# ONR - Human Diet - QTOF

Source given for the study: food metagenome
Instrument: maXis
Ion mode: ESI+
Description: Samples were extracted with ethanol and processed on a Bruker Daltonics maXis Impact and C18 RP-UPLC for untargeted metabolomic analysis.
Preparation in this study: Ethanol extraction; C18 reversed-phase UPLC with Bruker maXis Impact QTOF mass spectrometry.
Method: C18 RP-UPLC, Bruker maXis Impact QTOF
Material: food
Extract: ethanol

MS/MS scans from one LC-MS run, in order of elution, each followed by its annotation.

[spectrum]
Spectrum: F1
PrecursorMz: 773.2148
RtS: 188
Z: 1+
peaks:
(287.055; 100) C15H11O6+
(288.061; 14)
(289.067; 3)
(449.107; 47) C21H21O11+
(450.113; 7)
(541.148; 3)
(611.161; 11) C27H31O16+
(612.167; 5)
(622.021; 4)
(644.015; 5)
Interpretation: The ion is C33H41O21+. Likely class: Flavonoids. (p = 1.00)

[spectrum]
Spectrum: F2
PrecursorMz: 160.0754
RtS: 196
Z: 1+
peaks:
(72.938; 5)
(77.035; 3)
(89.038; 20) C7H5+ (C3H5NO lost)
(90.046; 18) C7H6+•
(91.050; 4)
(101.040; 6)
(102.047; 43) C8H6+•
(103.045; 4)
(116.049; 7) C8H6N+ (C2H4O lost)
(117.058; 100) C8H7N+•
(118.061; 10)
(128.049; 28) C9H6N+ (CH4O lost)
(129.056; 64) C9H7N+•
(130.039; 4)
(130.063; 8)
(144.044; 8) C9H6NO+ (CH4 lost)
(145.052; 18) C9H7NO+•
(146.058; 7)
(160.073; 3)
Interpretation: The ion is C10H10NO+. (p = 1.00).
Candidates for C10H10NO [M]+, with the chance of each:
0.10 1-methoxyquinolin-1-ium, CO[n+]1cccc2ccccc21
0.90 something else

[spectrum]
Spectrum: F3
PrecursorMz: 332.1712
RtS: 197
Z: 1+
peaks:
(115.088; 3)
(116.071; 8) C5H10NO2+
(144.044; 100) C9H6NO+
(144.115; 4)
(145.048; 14)
(158.094; 6)
(172.109; 5)
(189.134; 15) C7H17N4O2+
(259.100; 3)
(332.173; 5) C16H22N5O3+ precursor
Interpretation: Ion C16H22N5O3+, likely [M+H]+ of C16H21N5O3; structure open. (p = 0.96).
Candidates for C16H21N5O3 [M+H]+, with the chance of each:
0.07 CN(CCCC(NC(=O)c1c[nH]c2ccccc12)C(=O)O)C(=N)N (in silico)
0.03 CN=C(N)NCCCC(NC(=O)c1c[nH]c2ccccc12)C(=O)O (in silico)
0.90 something else

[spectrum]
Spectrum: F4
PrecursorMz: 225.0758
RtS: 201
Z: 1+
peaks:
(91.054; 57) C7H7+
(107.049; 10) C7H7O+
(118.040; 14)
(119.049; 67) C8H7O+
(121.029; 15) C7H5O2+
(132.021; 30)
(135.044; 10) C8H7O2+ (C3H6O3 lost)
(145.028; 9) C9H5O2+ (C2H8O3 lost)
(146.035; 13) C9H6O2+•
(147.044; 100) C9H7O2+ (C2H6O3 lost)
(148.046; 8)
(149.023; 57) C8H5O3+ (C3H8O2 lost)
(154.064; 26)
(157.040; 8)
(164.044; 11)
(175.039; 53) C10H7O3+ (CH6O2 lost)
(177.020; 12)
(179.069; 25)
(181.075; 39)
(192.041; 62) C10H8O4+•
(207.065; 23) C11H11O4+ (H2O lost)
(209.073; 16)
Interpretation: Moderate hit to Sinapic acid, COc1cc(C=CC(=O)O)cc(OC)c1O; C11H12O5 as [M+H]+. The formula is firmer than the structure. Compound class: Phenylpropanoids and polyketides > Cinnamic acids and derivatives.

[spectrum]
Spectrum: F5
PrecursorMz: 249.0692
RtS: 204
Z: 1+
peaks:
(88.040; 5) C3H6NO2+
(118.064; 15) C8H8N+
(128.050; 14)
(130.065; 6) C9H8N+
(145.076; 3)
(146.060; 3)
(155.060; 2)
(156.071; 4)
(157.075; 6) C10H9N2+ (C2H4O2S lost)
(158.980; 2)
(162.037; 100) C9H8NS+ (C3H5NO2 lost)
(163.038; 10)
(164.034; 5)
(168.068; 6)
(169.076; 9) C11H9N2+ (CH4O2S lost)
(170.084; 4)
(174.035; 2)
(186.035; 4)
(201.048; 35) C11H9N2S+ (CH4O2 lost)
(202.054; 3)
(203.043; 3)
(247.053; 6)
Interpretation: Ion C12H13N2O2S+, likely [M+H]+ of C12H12N2O2S; structure open. (p = 0.80)
